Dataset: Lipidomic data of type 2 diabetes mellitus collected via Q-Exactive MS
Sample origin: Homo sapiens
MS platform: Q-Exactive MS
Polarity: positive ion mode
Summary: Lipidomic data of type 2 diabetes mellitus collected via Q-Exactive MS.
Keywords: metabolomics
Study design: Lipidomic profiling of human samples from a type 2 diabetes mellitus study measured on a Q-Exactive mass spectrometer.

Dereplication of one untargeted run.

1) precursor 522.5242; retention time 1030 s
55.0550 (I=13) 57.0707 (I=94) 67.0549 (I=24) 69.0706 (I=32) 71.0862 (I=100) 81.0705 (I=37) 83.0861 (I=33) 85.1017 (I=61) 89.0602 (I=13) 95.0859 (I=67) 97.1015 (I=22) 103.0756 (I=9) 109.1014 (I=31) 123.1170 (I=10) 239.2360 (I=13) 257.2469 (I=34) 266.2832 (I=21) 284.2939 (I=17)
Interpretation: The ion is C34H68NO2+.
Peaks: 55.0550: C4H7+ | 57.0707: C4H9+ | 67.0549: C5H7+ | 69.0706: C5H9+ | 71.0862: C5H11+ | 81.0705: C6H9+ | 83.0861: C6H11+ | 85.1017: C6H13+ | 95.0859: C7H11+ | 97.1015: C7H13+ | 103.0756: C5H11O2+ | 109.1014: C8H13+ | 123.1170: C9H15+

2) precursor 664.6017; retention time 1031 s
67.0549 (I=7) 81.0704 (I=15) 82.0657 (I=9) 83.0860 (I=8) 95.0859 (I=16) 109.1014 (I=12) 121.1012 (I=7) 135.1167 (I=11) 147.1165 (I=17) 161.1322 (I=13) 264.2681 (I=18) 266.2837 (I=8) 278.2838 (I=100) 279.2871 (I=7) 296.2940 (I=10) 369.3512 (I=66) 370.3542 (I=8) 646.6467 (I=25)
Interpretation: Lipid: CE 18:3 (C45H74O2, [M+NH4]+).
Peaks: 67.0549: C5H7+ | 81.0704: C6H9+ | 82.0657: C5H8N+ | 83.0860: C6H11+ | 95.0859: C7H11+ | 109.1014: C8H13+ | 121.1012: C9H13+ | 135.1167: C10H15+ | 147.1165: C11H15+ | 161.1322: C12H17+

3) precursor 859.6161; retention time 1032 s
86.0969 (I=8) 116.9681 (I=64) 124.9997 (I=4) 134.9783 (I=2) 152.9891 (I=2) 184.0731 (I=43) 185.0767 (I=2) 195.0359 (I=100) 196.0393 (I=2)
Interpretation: Not annotated.

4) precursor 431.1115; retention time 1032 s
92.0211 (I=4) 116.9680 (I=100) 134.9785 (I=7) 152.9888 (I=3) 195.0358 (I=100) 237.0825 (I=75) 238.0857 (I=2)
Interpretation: Unknown.

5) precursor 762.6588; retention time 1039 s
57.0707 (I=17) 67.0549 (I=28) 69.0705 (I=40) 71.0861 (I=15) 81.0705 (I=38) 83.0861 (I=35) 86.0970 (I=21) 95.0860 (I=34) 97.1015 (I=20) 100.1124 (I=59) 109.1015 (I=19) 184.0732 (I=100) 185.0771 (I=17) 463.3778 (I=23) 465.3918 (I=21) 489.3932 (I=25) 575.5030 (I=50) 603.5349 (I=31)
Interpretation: The ion is best explained as C47H88NO6+.
Peaks: 57.0707: C4H9+ | 67.0549: C5H7+ | 69.0705: C5H9+ | 71.0861: C5H11+ | 81.0705: C6H9+ | 83.0861: C6H11+ | 86.0970: C5H12N+ | 95.0860: C7H11+ | 97.1015: C7H13+ | 100.1124: C6H14N+ | 109.1015: C8H13+ | 184.0732: C9H12O4+• | 463.3778: C29H51O4+ | 575.5030: C37H67O4+ | 603.5349: C39H71O4+

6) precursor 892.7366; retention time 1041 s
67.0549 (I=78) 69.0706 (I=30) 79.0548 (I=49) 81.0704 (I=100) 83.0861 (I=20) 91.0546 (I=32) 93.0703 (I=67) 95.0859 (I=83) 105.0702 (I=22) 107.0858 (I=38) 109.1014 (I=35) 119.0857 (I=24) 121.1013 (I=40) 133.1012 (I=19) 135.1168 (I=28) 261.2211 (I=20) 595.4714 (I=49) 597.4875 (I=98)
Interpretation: [M+NH4]+ of TG 54:8, C57H94O6 (rule-based lipid annotation).
Peaks: 67.0549: C5H7+ | 69.0706: C5H9+ | 79.0548: C6H7+ | 81.0704: C6H9+ | 83.0861: C6H11+ | 91.0546: C7H7+ | 93.0703: C7H9+ | 95.0859: C7H11+ | 105.0702: C8H9+ | 107.0858: C8H11+ | 109.1014: C8H13+ | 119.0857: C9H11+ | 121.1013: C9H13+ | 133.1012: C10H13+ | 135.1168: C10H15+ | 261.2211: C18H29O+ | 597.4875: C39H65O4+

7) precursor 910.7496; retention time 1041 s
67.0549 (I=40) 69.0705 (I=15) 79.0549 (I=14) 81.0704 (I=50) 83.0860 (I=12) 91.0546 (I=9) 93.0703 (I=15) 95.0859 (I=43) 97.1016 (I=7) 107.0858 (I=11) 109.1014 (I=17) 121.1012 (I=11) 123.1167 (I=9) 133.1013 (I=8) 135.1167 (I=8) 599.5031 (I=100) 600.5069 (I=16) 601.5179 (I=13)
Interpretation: Best ion formula, uncertain: C57H100NO7+.
Peaks: 67.0549: C5H7+ | 69.0705: C5H9+ | 79.0549: C6H7+ | 81.0704: C6H9+ | 83.0860: C6H11+ | 91.0546: C7H7+ | 93.0703: C7H9+ | 95.0859: C7H11+ | 97.1016: C7H13+ | 107.0858: C8H11+ | 109.1014: C8H13+ | 121.1012: C9H13+ | 123.1167: C9H15+ | 133.1013: C10H13+ | 135.1167: C10H15+ | 599.5031: C39H67O4+

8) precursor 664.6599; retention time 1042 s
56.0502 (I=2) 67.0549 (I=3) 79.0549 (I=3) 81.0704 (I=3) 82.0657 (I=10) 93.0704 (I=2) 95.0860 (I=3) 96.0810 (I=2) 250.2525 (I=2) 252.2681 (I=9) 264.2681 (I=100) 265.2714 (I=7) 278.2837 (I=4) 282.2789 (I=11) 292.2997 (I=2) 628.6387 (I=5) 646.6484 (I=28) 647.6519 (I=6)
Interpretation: Cer 18:1;O2/25:0, C43H85NO3, [M+H]+; ceramide by its class-specific fragments. Double-bond positions are not determined.
Peaks: 82.0657: C5H8N+ | 282.2789: C18H36NO+ | 628.6387: C43H82NO+ loss of 2 H2O
